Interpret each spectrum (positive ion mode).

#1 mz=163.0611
Small (<5%): 72.935 / 120.074 / 135.980
Medium (5-20%): 42.033 [C2H4N+ loss of C5H3N3O] / 83.060 / 94.038 / 100.028 / 103.038 / 108.056 [C5H6N3+ loss of C2HNO] / 122.035 [C5H4N3O+ loss of C2H3N] / 163.062 [precursor]
Large (>20%): 43.018 [C2H3O+ loss of C5H4N4] / 67.029 [C3H3N2+ loss of C4H4N2O]
ID: Ion formula C7H7N4O+; adduct and structure open. Estimated probability 1.00. Retention 3.7 min.
Structure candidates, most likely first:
Theobromine, Cn1cnc2c1c(=O)[nH]c(=O)n2C as [M+H-H2O]+ 0.30
1,3-dimethyl-2-oxoimidazole-4,5-dicarbonitrile, Cn1c(C#N)c(C#N)n(C)c1=O as [M+H]+ 0.05
1-methylpteridin-4-one, Cn1cnc(=O)c2nccnc21 as [M+H]+ 0.04
something else 0.61

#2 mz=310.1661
Small (<5%): 129.022 / 130.050 [C5H8NO3+ loss of C11H16O2] / 217.153 / 251.001 / 279.172 / 296.910
Medium (5-20%): 57.032 [C3H5O+] / 74.024 [C2H4NO2+] / 74.060 [C3H8NO+] / 86.097 [C5H12N+] / 100.106 / 128.106 [C7H14NO+ loss of C9H10O4] / 142.907 / 174.994 / 205.116 / 251.089 / 264.059 / 310.166 [precursor]
Large (>20%): 60.081 [C3H10N+] / 85.028 [C4H5O2+] / 149.059 [C9H9O2+ loss of C7H15NO3]
ID: Ion formula C16H24NO5+; adduct and structure open. Estimated probability 0.94. Retention 4.4 min.

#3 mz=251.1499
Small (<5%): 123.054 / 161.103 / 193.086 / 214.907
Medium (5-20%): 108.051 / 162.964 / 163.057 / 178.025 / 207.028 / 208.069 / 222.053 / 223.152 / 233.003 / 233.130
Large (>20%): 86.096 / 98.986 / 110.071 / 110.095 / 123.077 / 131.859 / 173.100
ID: No annotation. Retention 6.0 min.

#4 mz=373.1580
Small (<5%): 58.961 / 179.032 / 180.083 [C10H14NS+ loss of C10H11NO3] / 181.079 [C9H13N2S+ loss of C11H12O3] / 207.068 / 211.039 [C13H7O3+ loss of C7H18N2S] / 264.795 / 313.902 / 326.982
Medium (5-20%): 68.943 / 72.082 [C4H10N+ (*CCN(C)C)] / 111.042 / 223.088 [C11H15N2OS+ loss of C9H10O2] / 373.155 [precursor]
Large (>20%): 178.031 [C9H8NOS+ loss of C11H17NO2]
ID: C20H24N2O3S, seen as [M+H]+; assigned to Desacetyldiltiazem, COc1ccc(C2Sc3ccccc3N(CCN(C)C)C(=O)C2O)cc1. Estimated probability 0.93. Retention 6.7 min.
Structure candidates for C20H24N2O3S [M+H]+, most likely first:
Desacetyldiltiazem, COc1ccc(C2Sc3ccccc3N(CCN(C)C)C(=O)C2O)cc1 0.93
something else 0.07

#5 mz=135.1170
Small (<5%): 77.066 / 113.049
Medium (5-20%): 45.034 / 68.942 / 72.936 / 78.940 / 90.901 / 93.033 / 93.902 / 107.084 / 108.045
Large (>20%): 41.039 [C3H5+ loss of C7H10] / 42.034 / 65.039 [C5H5+ loss of C5H10] / 77.039 [C6H5+ loss of C4H10] / 79.054 [C6H7+ loss of C4H8] / 81.069 [C6H9+ loss of C4H6] / 91.053 [C7H7+ loss of C3H8]
ID: Ion formula C10H15+; adduct and structure open. Estimated probability 0.99. Retention 7.3 min.

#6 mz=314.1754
Medium (5-20%): 43.054 [C3H7+] / 64.977 / 72.081 [C4H10N+] / 111.078 / 135.119 / 151.026 / 185.974 / 187.075 [C12H11O2+ loss of C7H13NO] / 194.863 / 195.889 / 201.091 [C13H13O2+ loss of C6H11NO] / 205.082 / 209.096 [C15H13O+ loss of C4H11NO2] / 210.870 / 215.175 / 241.077 / 246.069 / 254.844 / 255.044 / 255.151 / 255.873 / 267.092 / 268.878 / 269.174 / 297.119
Large (>20%): 67.052 / 69.070 [C5H9+] / 85.029 [C4H5O2+] / 86.097 [C5H12N+] / 107.086 [C8H11+] / 112.074 / 161.068 / 164.870 / 169.064 [C12H9O+ loss of C7H15NO2] / 227.011 / 229.086 [C14H13O3+ loss of C5H11N]
ID: Ion formula C19H24NO3+; adduct and structure open. Estimated probability 0.92. Retention 8.3 min.

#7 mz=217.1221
Small (<5%): 56.062 / 84.937 / 143.073 / 172.071 / 214.861
Medium (5-20%): 41.039 [C3H5+ loss of C11H12O2] / 59.068 / 68.934 / 105.066 / 107.049 [C7H7O+ loss of C7H10O] / 110.073 / 110.997 / 119.046 / 119.087 [C9H11+ loss of C5H6O2] / 128.064 / 129.064 / 130.076 / 131.972 / 157.865 / 159.080 [C11H11O+ loss of C3H6O] / 168.870 / 178.876 / 185.851 / 189.125 / 217.120 [precursor]
Large (>20%): 81.069 [C6H9+ loss of C8H8O2] / 88.040 / 98.921 / 133.064 [C9H9O+ loss of C5H8O] / 147.081 [C10H11O+ loss of C4H6O] / 161.095 [C11H13O+ loss of C3H4O] / 175.110 / 184.863
ID: Ion formula C14H17O2+; adduct and structure open. Estimated probability 0.93. Retention 8.4 min.

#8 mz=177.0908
Small (<5%): 107.086 / 131.001
Medium (5-20%): 41.038 [C3H5+ loss of C8H8O2] / 43.029 / 56.049 / 59.012 [C2H3O2+ loss of C9H10] / 77.037 [C6H5+ loss of C5H8O2] / 79.055 [C6H7+ loss of C5H6O2] / 83.047 / 91.052 / 93.069 [C7H9+ loss of C4H4O2] / 98.983 / 102.055 / 103.051 / 105.069 [C8H9+ loss of C3H4O2] / 118.077 [C9H10+•] / 121.026 / 131.085 [C10H11+ loss of CH2O2] / 132.067 / 133.068 / 145.062 / 147.078 / 149.021 / 159.111
Large (>20%): 117.069 [C9H9+ loss of C2H4O2] / 121.063
ID: Ion formula C11H13O2+; adduct and structure open. Possibly formed in the source. Estimated probability 0.93. Retention 8.6 min.

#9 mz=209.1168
Small (<5%): 131.085 [C10H11+ loss of C2H6O3]
Medium (5-20%): 53.039 [C4H5+ loss of C8H12O3] / 55.017 [C3H3O+ loss of C9H14O2] / 59.050 [C3H7O+ loss of C9H10O2] / 77.036 / 83.049 [C5H7O+ loss of C7H10O2] / 83.083 / 95.085 [C7H11+ loss of C5H6O3] / 111.009 / 120.974 / 121.065 [C8H9O+ loss of C4H8O2] / 122.952 / 134.910 / 135.078 / 137.057 / 143.001 / 144.865 / 145.096 / 149.126 / 149.868 / 167.068 / 177.089 / 191.106 [C12H15O2+ loss of H2O]
Large (>20%): 55.054 [C4H7+ loss of C8H10O3] / 57.069 [C4H9+ loss of C8H8O3] / 67.054 [C5H7+ loss of C7H10O3] / 69.069 [C5H9+ loss of C7H8O3] / 79.054 [C6H7+ loss of C6H10O3] / 81.070 [C6H9+ loss of C6H8O3] / 93.070 [C7H9+ loss of C5H8O3] / 94.957 / 97.065 [C6H9O+ loss of C6H8O2] / 123.117 [C9H15+ loss of C3H2O3] / 144.915 / 149.094 / 177.050
ID: Ion formula C12H17O3+; adduct and structure open. Estimated probability 0.99. Retention 8.7 min.

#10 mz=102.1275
Medium (5-20%): 46.029 / 56.049 / 57.934 / 74.061
Large (>20%): 41.039 [C3H5+ loss of C3H11N] / 44.050 [C2H6N+ loss of C4H10] / 46.065 [C2H8N+ loss of C4H8] / 57.070 [C4H9+ loss of C2H7N] / 58.065 [C3H8N+ loss of C3H8] / 72.081 [C4H10N+ loss of C2H6] / 72.935 / 73.936 / 74.097 [C4H12N+ loss of C2H4] / 102.127 [precursor]
ID: Ion C6H16N+, likely [M+H]+ of C6H15N; structure open. Estimated probability 0.96. Retention 9.1 min.
Structure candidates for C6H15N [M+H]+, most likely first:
Triethylamine, CCN(CC)CC 0.46
something else 0.54

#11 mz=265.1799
Small (<5%): 67.053 / 83.086 / 91.052 / 93.069 / 133.102 [C10H13+ loss of C6H12O3] / 161.886 / 205.155 / 221.091
Medium (5-20%): 109.097 / 123.078 / 133.880 / 149.097 [C10H13O+ loss of C6H12O2] / 191.105 [C12H15O2+ loss of C4H10O] / 209.114 / 265.177 [precursor]
Large (>20%): 57.070 [C4H9+]
ID: Ion C16H25O3+, likely [M+H]+ of C16H24O3; structure open. Estimated probability 0.93. Retention 9.6 min.
Structure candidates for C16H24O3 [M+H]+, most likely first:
2-(3,5-ditert-butyl-4-hydroxyphenyl)acetic acid, CC(C)(C)c1cc(CC(=O)O)cc(C(C)(C)C)c1O 0.16
1-(3,5-ditert-butyl-4-hydroxyphenyl)-2-hydroxyethanone, CC(C)(C)c1cc(C(=O)CO)cc(C(C)(C)C)c1O (in silico) 0.03
something else 0.81

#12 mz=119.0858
Small (<5%): 41.040 / 51.024 / 58.029 / 61.926 / 72.930 / 73.084 / 74.928 / 77.922 / 90.901 / 91.093 / 103.055
Medium (5-20%): 45.053 / 59.073 / 62.983 / 65.038 [C5H5+ loss of C4H6] / 72.080 / 73.934 / 75.099 / 77.040 [C6H5+ loss of C3H6] / 79.053 [C6H7+ loss of C3H4] / 100.111 / 101.114 / 104.062 / 115.051
Large (>20%): 91.054 [C7H7+ loss of C2H4] / 119.085 [precursor]
ID: Ion formula C9H11+; adduct and structure open. Estimated probability 0.99. Retention 9.6 min.

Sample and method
Organism: Homo sapiens
Instrument: 6545 Q-TOF LC/MS
Study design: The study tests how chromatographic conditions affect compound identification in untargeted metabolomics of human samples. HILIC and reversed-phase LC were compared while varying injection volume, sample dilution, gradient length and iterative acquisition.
Dose: 5 uL injection
Method: reversed-phase LC
Title: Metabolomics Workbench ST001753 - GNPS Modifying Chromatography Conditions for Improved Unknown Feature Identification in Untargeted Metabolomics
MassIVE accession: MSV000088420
